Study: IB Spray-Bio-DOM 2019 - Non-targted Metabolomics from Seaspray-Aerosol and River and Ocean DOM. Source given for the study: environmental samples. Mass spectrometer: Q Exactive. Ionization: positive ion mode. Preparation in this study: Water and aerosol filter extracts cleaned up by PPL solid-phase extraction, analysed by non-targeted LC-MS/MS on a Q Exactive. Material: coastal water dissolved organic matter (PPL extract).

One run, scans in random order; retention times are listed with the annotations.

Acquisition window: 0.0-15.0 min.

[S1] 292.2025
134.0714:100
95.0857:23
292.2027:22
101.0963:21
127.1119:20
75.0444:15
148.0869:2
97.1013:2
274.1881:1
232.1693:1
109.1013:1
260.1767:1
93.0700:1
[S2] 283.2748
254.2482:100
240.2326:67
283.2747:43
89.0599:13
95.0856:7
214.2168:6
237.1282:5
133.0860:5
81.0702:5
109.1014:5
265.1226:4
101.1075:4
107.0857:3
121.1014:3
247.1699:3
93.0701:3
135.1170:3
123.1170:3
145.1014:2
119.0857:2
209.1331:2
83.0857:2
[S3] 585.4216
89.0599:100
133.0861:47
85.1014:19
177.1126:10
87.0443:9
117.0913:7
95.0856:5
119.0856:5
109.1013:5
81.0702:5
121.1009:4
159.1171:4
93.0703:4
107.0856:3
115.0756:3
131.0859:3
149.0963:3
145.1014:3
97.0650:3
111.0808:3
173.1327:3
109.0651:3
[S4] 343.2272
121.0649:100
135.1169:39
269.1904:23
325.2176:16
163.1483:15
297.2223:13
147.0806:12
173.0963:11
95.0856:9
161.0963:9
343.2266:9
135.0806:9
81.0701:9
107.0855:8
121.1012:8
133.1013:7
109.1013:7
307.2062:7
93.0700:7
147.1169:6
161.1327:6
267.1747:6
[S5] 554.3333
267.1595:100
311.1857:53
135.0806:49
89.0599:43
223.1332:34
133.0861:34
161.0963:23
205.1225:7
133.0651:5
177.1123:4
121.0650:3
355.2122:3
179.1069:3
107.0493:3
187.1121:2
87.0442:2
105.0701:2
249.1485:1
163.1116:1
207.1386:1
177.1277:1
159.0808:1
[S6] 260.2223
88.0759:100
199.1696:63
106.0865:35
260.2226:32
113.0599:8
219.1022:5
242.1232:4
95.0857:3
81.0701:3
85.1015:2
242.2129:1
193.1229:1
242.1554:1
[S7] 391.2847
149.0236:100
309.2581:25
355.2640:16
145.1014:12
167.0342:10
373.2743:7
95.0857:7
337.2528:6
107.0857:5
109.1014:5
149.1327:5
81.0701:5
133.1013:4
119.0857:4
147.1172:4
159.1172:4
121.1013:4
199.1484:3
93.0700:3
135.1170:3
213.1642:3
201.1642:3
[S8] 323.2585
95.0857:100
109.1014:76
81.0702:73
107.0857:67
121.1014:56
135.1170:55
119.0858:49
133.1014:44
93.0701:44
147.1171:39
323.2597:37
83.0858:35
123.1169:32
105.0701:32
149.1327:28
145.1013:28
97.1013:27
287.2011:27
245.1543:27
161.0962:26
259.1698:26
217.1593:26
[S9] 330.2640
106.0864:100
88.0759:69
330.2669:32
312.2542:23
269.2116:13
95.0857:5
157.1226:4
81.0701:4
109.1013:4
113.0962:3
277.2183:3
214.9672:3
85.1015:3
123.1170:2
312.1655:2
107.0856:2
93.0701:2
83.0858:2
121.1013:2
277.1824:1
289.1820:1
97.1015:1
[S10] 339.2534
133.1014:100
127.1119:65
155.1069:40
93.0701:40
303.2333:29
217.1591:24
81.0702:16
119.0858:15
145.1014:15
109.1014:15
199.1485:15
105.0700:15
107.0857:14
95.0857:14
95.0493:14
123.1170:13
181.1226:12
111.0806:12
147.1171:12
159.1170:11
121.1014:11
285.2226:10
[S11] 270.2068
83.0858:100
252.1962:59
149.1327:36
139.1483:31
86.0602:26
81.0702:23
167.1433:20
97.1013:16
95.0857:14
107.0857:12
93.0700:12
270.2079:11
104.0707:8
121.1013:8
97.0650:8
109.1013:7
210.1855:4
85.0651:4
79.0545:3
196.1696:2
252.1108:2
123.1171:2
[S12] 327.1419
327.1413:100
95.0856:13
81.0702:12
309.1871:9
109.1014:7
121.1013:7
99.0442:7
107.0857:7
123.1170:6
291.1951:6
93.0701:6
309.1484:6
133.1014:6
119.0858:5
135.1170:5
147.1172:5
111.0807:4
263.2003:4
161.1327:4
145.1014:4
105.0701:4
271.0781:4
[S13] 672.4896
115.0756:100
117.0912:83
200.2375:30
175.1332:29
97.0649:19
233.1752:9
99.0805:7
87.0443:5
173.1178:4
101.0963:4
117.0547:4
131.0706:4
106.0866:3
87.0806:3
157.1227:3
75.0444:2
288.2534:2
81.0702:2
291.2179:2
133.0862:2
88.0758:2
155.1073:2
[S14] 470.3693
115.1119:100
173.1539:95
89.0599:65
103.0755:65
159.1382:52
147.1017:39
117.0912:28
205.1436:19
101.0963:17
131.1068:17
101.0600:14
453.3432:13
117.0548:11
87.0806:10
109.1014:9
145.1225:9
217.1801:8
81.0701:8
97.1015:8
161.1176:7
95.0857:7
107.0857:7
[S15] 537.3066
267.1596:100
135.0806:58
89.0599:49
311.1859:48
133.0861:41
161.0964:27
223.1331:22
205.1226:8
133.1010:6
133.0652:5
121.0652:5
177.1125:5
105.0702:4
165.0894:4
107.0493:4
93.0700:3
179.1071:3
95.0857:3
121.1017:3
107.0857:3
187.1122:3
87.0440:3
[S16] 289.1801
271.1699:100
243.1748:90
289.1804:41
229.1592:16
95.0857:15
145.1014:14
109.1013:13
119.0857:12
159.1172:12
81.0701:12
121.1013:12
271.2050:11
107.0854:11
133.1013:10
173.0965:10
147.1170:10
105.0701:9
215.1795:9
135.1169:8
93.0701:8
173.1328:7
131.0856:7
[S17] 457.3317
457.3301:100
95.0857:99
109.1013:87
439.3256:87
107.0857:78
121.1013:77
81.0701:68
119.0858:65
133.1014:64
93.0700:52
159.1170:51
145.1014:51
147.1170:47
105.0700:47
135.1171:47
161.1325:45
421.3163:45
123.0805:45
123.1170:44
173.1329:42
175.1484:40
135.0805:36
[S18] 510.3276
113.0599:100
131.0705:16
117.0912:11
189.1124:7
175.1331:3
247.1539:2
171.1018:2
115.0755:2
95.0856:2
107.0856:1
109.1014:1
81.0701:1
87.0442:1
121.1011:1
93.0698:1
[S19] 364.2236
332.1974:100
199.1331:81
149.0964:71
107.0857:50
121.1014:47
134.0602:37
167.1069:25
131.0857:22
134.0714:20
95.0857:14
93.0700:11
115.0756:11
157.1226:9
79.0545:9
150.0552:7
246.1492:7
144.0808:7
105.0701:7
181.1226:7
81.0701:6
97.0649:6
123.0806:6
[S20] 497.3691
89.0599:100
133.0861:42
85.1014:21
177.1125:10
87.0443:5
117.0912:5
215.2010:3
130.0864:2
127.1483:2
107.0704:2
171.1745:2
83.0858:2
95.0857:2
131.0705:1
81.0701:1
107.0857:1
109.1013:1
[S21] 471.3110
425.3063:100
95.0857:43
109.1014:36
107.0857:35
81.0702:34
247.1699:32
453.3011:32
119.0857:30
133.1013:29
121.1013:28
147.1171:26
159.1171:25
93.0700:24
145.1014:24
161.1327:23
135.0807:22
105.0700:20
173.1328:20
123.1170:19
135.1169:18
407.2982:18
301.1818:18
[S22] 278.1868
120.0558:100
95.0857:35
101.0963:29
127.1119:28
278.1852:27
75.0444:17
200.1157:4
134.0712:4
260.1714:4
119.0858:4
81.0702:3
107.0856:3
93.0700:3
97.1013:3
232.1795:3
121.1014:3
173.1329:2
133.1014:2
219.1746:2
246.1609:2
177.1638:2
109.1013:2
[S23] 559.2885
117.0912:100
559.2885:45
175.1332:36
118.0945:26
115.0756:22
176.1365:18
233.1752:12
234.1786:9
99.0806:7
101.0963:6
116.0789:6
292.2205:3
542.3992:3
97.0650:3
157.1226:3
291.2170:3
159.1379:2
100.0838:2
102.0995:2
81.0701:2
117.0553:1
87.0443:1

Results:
S1 (292.2025): Ion formula probably C16H26N3O2+. RT = 9.9 min.
Peak formulas, by exact mass: 292.2027 C16H26N3O2+ (precursor) | 134.0714 C7H8N3+ | 127.1119 C8H15O+ | 101.0963 C6H13O+ | 95.0857 C7H11+ | 75.0444 C3H7O2+
S2 (283.2748): Composition C17H35N2O+; not identified further. RT = 9.7 min.
Peak formulas, by exact mass: 283.2747 C17H35N2O+ (precursor) | 254.2482 C16H32NO+ | 240.2326 C15H30NO+ | 214.2168 C13H28NO+ | 109.1014 C8H13+ | 95.0856 C7H11+ | 81.0702 C6H9+
S3 (585.4216): Composition C29H61O11+; not identified further. RT = 10.0 min.
Peak formulas, by exact mass: 177.1126 C8H17O4+ | 121.1009 C9H13+ | 119.0856 C9H11+ | 117.0913 C6H13O2+ | 109.1013 C8H13+ | 95.0856 C7H11+ | 89.0599 C4H9O2+ | 87.0443 C4H7O2+ | 85.1014 C6H13+ | 81.0702 C6H9+
S4 (343.2272): Ion C22H31O3+, likely [M+H]+ of C22H30O3; structure open. Class: Steroids and steroid derivatives. RT = 9.5 min.
Chance of each structure for C22H30O3 [M+H]+: 3-oxo-23,24-bisnorchola-1,4-dien-22-oate, CC(C(=O)O)C1CCC2C3CCC4=CC(=O)C=CC4(C)C3CCC12C: 0.34 | not listed: 0.66
Peak formulas, by exact mass: 343.2266 C22H31O3+ (precursor) | 325.2176 C22H29O2+ | 307.2062 C22H27O+ | 297.2223 C21H29O+ | 269.1904 C19H25O+ | 267.1747 C19H23O+ | 173.0963 C12H13O+ | 163.1483 C12H19+ | 161.1327 C12H17+ | 161.0963 C11H13O+ | 147.1169 C11H15+ | 147.0806 C10H11O+ | 135.1169 C10H15+ | 135.0806 C9H11O+ | 121.1012 C9H13+ | 121.0649 C8H9O+ | 109.1013 C8H13+ | 107.0855 C8H11+ | 95.0856 C7H11+ | 93.0700 C7H9+ | 81.0701 C6H9+
S5 (554.3333): Ion C29H48NO9+, likely [M+NH4]+ of C29H44O9; structure open. Class: Benzene and substituted derivatives. RT = 8.5 min.
Chance of each structure for C29H44O9 [M+NH4]+: CC(C)(c1ccc(OCCOCCOCCO)cc1)c1ccc(OCCOCCOCCOCCO)cc1 (in silico): 0.16 | CC(C)(c1ccc(OCCOCCOCCO)cc1)c1ccc(OCCOCCOCCO)c(CCO)c1: 0.06 | not listed: 0.78
Peak formulas, by exact mass: 311.1857 C17H27O5+ | 267.1595 C15H23O4+ | 223.1332 C13H19O3+ | 205.1225 C13H17O2+ | 177.1123 C8H17O4+ | 161.0963 C11H13O+ | 135.0806 C9H11O+ | 133.0651 C9H9O+ | 89.0599 C4H9O2+
S6 (260.2223): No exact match. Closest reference: Lauryl diethanolamide, CCCCCCCCCCCC(=O)N(CCO)CCO ([M+H]+ 288.2533), shifted by -28.0313 (-C2H4). That gives C14H29NO3 ([M+H]+). The scaffold is a hypothesis. RT = 8.4 min.
Peak formulas, by exact mass: 260.2226 C14H30NO3+ (precursor) | 199.1696 C12H23O2+ | 106.0865 C4H12NO2+ | 95.0857 C7H11+ | 88.0759 C4H10NO+ | 85.1015 C6H13+ | 81.0701 C6H9+
S7 (391.2847): Composition C24H39O4+; not identified further. Class: Steroids and steroid derivatives. RT = 9.6 min.
Peak formulas, by exact mass: 373.2743 C24H37O3+ | 355.2640 C24H35O2+ | 337.2528 C24H33O+ | 309.2581 C23H33+ | 167.0342 C8H7O4+ | 149.1327 C11H17+ | 149.0236 C8H5O3+ | 145.1014 C11H13+ | 109.1014 C8H13+ | 107.0857 C8H11+ | 95.0857 C7H11+ | 81.0701 C6H9+
S8 (323.2585): Ion C20H35O3+, likely [M+H]+ of C20H34O3; structure open. RT = 8.7 min.
Peak formulas, by exact mass: 323.2597 C20H35O3+ (precursor) | 161.0962 C11H13O+ | 149.1327 C11H17+ | 147.1171 C11H15+ | 145.1013 C11H13+ | 135.1170 C10H15+ | 123.1169 C9H15+ | 121.1014 C9H13+ | 119.0858 C9H11+ | 109.1014 C8H13+ | 107.0857 C8H11+ | 105.0701 C8H9+ | 97.1013 C7H13+ | 95.0857 C7H11+ | 93.0701 C7H9+ | 83.0858 C6H11+ | 81.0702 C6H9+
S9 (330.2640): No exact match. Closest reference: a known compound, O=C(CCCCCCCCCO)N(CCO)CCO ([M+H]+ 276.2169), shifted by +54.0470 (+C4H6). Likely C18H35NO4, observed as [M+H]+. The scaffold is a hypothesis. RT = 8.5 min.
Peak formulas, by exact mass: 330.2669 C18H36NO4+ (precursor) | 312.2542 C18H34NO3+ | 269.2116 C16H29O3+ | 123.1170 C9H15+ | 121.1013 C9H13+ | 109.1013 C8H13+ | 107.0856 C8H11+ | 106.0864 C4H12NO2+ | 97.1015 C7H13+ | 95.0857 C7H11+ | 93.0701 C7H9+ | 88.0759 C4H10NO+ | 83.0858 C6H11+ | 81.0701 C6H9+
S10 (339.2534): Composition C20H35O4+; not identified further. RT = 9.0 min.
Peak formulas, by exact mass: 303.2333 C20H31O2+ | 285.2226 C20H29O+ | 181.1226 C11H17O2+ | 159.1170 C12H15+ | 155.1069 C9H15O2+ | 147.1171 C11H15+ | 145.1014 C11H13+ | 127.1119 C8H15O+ | 123.1170 C9H15+ | 121.1014 C9H13+ | 119.0858 C9H11+ | 111.0806 C7H11O+ | 109.1014 C8H13+ | 107.0857 C8H11+ | 105.0700 C8H9+ | 95.0857 C7H11+ | 95.0493 C6H7O+ | 93.0701 C7H9+ | 81.0702 C6H9+
S11 (270.2068): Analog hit: FA 11:1 amide of valine | [M+H]+ | delta -14.0157 | -CH2. Ion C15H28NO3+, neutral C15H27NO3. Likely change: one CH2 fewer (demethylated form or lower homolog). The link is tentative. RT = 9.6 min.
Peak formulas, by exact mass: 270.2079 C15H28NO3+ (precursor) | 252.1962 C15H26NO2+ | 210.1855 C13H24NO+ | 196.1696 C12H22NO+ | 167.1433 C11H19O+ | 149.1327 C11H17+ | 123.1171 C9H15+ | 121.1013 C9H13+ | 109.1013 C8H13+ | 107.0857 C8H11+ | 104.0707 C4H10NO2+ | 97.1013 C7H13+ | 97.0650 C6H9O+ | 95.0857 C7H11+ | 93.0700 C7H9+ | 86.0602 C4H8NO+ | 85.0651 C5H9O+ | 83.0858 C6H11+ | 81.0702 C6H9+ | 79.0545 C6H7+
S12 (327.1419): Ion C14H24NaO7+, likely [M+Na]+ of C14H24O7; structure open. Class: Carboxylic acids and derivatives. This ion alone may not settle the call. RT = 8.6 min.
Peak formulas, by exact mass: 327.1413 C14H24NaO7+ (precursor) | 161.1327 C12H17+ | 147.1172 C11H15+ | 145.1014 C11H13+ | 135.1170 C10H15+ | 123.1170 C9H15+ | 121.1013 C9H13+ | 119.0858 C9H11+ | 111.0807 C7H11O+ | 109.1014 C8H13+ | 107.0857 C8H11+ | 105.0701 C8H9+ | 99.0442 C5H7O2+ | 95.0856 C7H11+ | 93.0701 C7H9+ | 81.0702 C6H9+
S13 (672.4896): Composition C33H70NO12+; not identified further. RT = 9.7 min.
Peak formulas, by exact mass: 233.1752 C12H25O4+ | 200.2375 C13H30N+ | 175.1332 C9H19O3+ | 173.1178 C9H17O3+ | 131.0706 C6H11O3+ | 117.0912 C6H13O2+ | 117.0547 C5H9O3+ | 115.0756 C6H11O2+ | 101.0963 C6H13O+ | 99.0805 C6H11O+ | 97.0649 C6H9O+ | 87.0443 C4H7O2+
S14 (470.3693): Ion C23H52NO8+, likely [M+NH4]+ of C23H48O8; structure open. RT = 9.5 min.
Peak formulas, by exact mass: 453.3432 C23H49O8+ | 217.1801 C12H25O3+ | 205.1436 C10H21O4+ | 173.1539 C10H21O2+ | 161.1176 C8H17O3+ | 159.1382 C9H19O2+ | 147.1017 C7H15O3+ | 145.1225 C8H17O2+ | 131.1068 C7H15O2+ | 117.0912 C6H13O2+ | 117.0548 C5H9O3+ | 115.1119 C7H15O+ | 109.1014 C8H13+ | 107.0857 C8H11+ | 103.0755 C5H11O2+ | 101.0963 C6H13O+ | 101.0600 C5H9O2+ | 97.1015 C7H13+ | 95.0857 C7H11+ | 89.0599 C4H9O2+ | 87.0806 C5H11O+ | 81.0701 C6H9+
S15 (537.3066): Ion C29H45O9+, likely [M+H]+ of C29H44O9; structure open. Class: Benzene and substituted derivatives. RT = 8.5 min.
Chance of each structure for C29H44O9 [M+H]+: CC(C)(c1ccc(OCCOCCOCCO)cc1)c1ccc(OCCOCCOCCOCCO)cc1 (in silico): 0.19 | CC(C)(c1ccc(OCCOCCOCCO)cc1)c1ccc(OCCOCCOCCO)c(CCO)c1: 0.07 | not listed: 0.74
Peak formulas, by exact mass: 311.1859 C17H27O5+ | 267.1596 C15H23O4+ | 223.1331 C13H19O3+ | 205.1226 C13H17O2+ | 177.1125 C8H17O4+ | 161.0964 C11H13O+ | 135.0806 C9H11O+ | 133.0652 C9H9O+ | 121.0652 C8H9O+ | 105.0702 C8H9+ | 89.0599 C4H9O2+
S16 (289.1801): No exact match. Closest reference: 8a-methyl-3,5-dimethylidene-dodecahydronaphtho[2,3-b]furan-2-one, C=C1C(=O)OC2CC3(C)CCCC(=C)C3CC12 ([M+H]+ 233.1536), shifted by +56.0262 (+C3H4O). Ion C18H25O3+, neutral C18H24O3. The formula is firmer than the structure. RT = 10.0 min.
Peak formulas, by exact mass: 289.1804 C18H25O3+ (precursor) | 271.1699 C18H23O2+ | 243.1748 C17H23O+ | 173.0965 C12H13O+ | 159.1172 C12H15+ | 147.1170 C11H15+ | 145.1014 C11H13+ | 135.1169 C10H15+ | 131.0856 C10H11+ | 121.1013 C9H13+ | 119.0857 C9H11+ | 109.1013 C8H13+ | 107.0854 C8H11+ | 105.0701 C8H9+ | 95.0857 C7H11+ | 93.0701 C7H9+ | 81.0701 C6H9+
S17 (457.3317): Composition C29H45O4+; not identified further. RT = 9.8 min.
Peak formulas, by exact mass: 457.3301 C29H45O4+ (precursor) | 175.1484 C13H19+ | 173.1329 C13H17+ | 161.1325 C12H17+ | 159.1170 C12H15+ | 147.1170 C11H15+ | 145.1014 C11H13+ | 135.1171 C10H15+ | 135.0805 C9H11O+ | 123.1170 C9H15+ | 123.0805 C8H11O+ | 121.1013 C9H13+ | 119.0858 C9H11+ | 109.1013 C8H13+ | 107.0857 C8H11+ | 105.0700 C8H9+ | 95.0857 C7H11+ | 93.0700 C7H9+ | 81.0701 C6H9+
S18 (510.3276): Ion C24H48NO10+, likely [M+NH4]+ of C24H44O10; structure open. RT = 9.2 min.
Peak formulas, by exact mass: 189.1124 C9H17O4+ | 131.0705 C6H11O3+ | 117.0912 C6H13O2+ | 113.0599 C6H9O2+
S19 (364.2236): Ion C19H30N3O4+, likely [M+H]+ of C19H29N3O4; structure open. RT = 8.7 min.
Peak formulas, by exact mass: 332.1974 C18H26N3O3+ | 246.1492 C15H20NO2+ | 199.1331 C11H19O3+ | 181.1226 C11H17O2+ | 167.1069 C10H15O2+ | 157.1226 C9H17O2+ | 150.0552 C8H8NO2+ | 149.0964 C10H13O+ | 144.0808 C10H10N+ | 134.0714 C7H8N3+ | 134.0602 C8H8NO+ | 131.0857 C10H11+ | 123.0806 C8H11O+ | 121.1014 C9H13+ | 115.0756 C6H11O2+ | 107.0857 C8H11+ | 105.0701 C8H9+ | 97.0649 C6H9O+ | 95.0857 C7H11+ | 93.0700 C7H9+ | 81.0701 C6H9+ | 79.0545 C6H7+
S20 (497.3691): Composition C25H53O9+; not identified further. Class: Organooxygen compounds. RT = 10.0 min.
Peak formulas, by exact mass: 177.1125 C8H17O4+ | 117.0912 C6H13O2+ | 89.0599 C4H9O2+ | 87.0443 C4H7O2+ | 85.1014 C6H13+
S21 (471.3110): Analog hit: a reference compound | CC1(C(=O)O)CCC2(C)CCC3(C)C(=C2C1)CC(=O)C1C2(C)CCC(=O)C(C)(C)C2CCC13C | [M+H]+ | delta +1.9793 | +O -CH2. Formula C29H42O5, [M+H]+. The link is tentative. RT = 9.8 min.
Peak formulas, by exact mass: 453.3011 C29H41O4+ | 425.3063 C28H41O3+ | 173.1328 C13H17+ | 161.1327 C12H17+ | 159.1171 C12H15+ | 147.1171 C11H15+ | 145.1014 C11H13+ | 135.1169 C10H15+ | 135.0807 C9H11O+ | 123.1170 C9H15+ | 121.1013 C9H13+ | 119.0857 C9H11+ | 109.1014 C8H13+ | 107.0857 C8H11+ | 105.0700 C8H9+ | 95.0857 C7H11+ | 93.0700 C7H9+ | 81.0702 C6H9+
S22 (278.1868): Ion C15H24N3O2+, likely [M+H]+ of C15H23N3O2; structure open. RT = 9.6 min.
Peak formulas, by exact mass: 278.1852 C15H24N3O2+ (precursor) | 134.0712 C7H8N3+ | 127.1119 C8H15O+ | 120.0558 C6H6N3+ | 101.0963 C6H13O+ | 95.0857 C7H11+ | 75.0444 C3H7O2+
S23 (559.2885): Ion C29H44NaO9+, likely [M+Na]+ of C29H44O9; structure open. Class: Benzene and substituted derivatives. This ion alone may not settle the call. RT = 8.5 min.
Peak formulas, by exact mass: 559.2885 C29H44NaO9+ (precursor) | 233.1752 C12H25O4+ | 175.1332 C9H19O3+ | 117.0912 C6H13O2+ | 115.0756 C6H11O2+ | 101.0963 C6H13O+ | 99.0806 C6H11O+
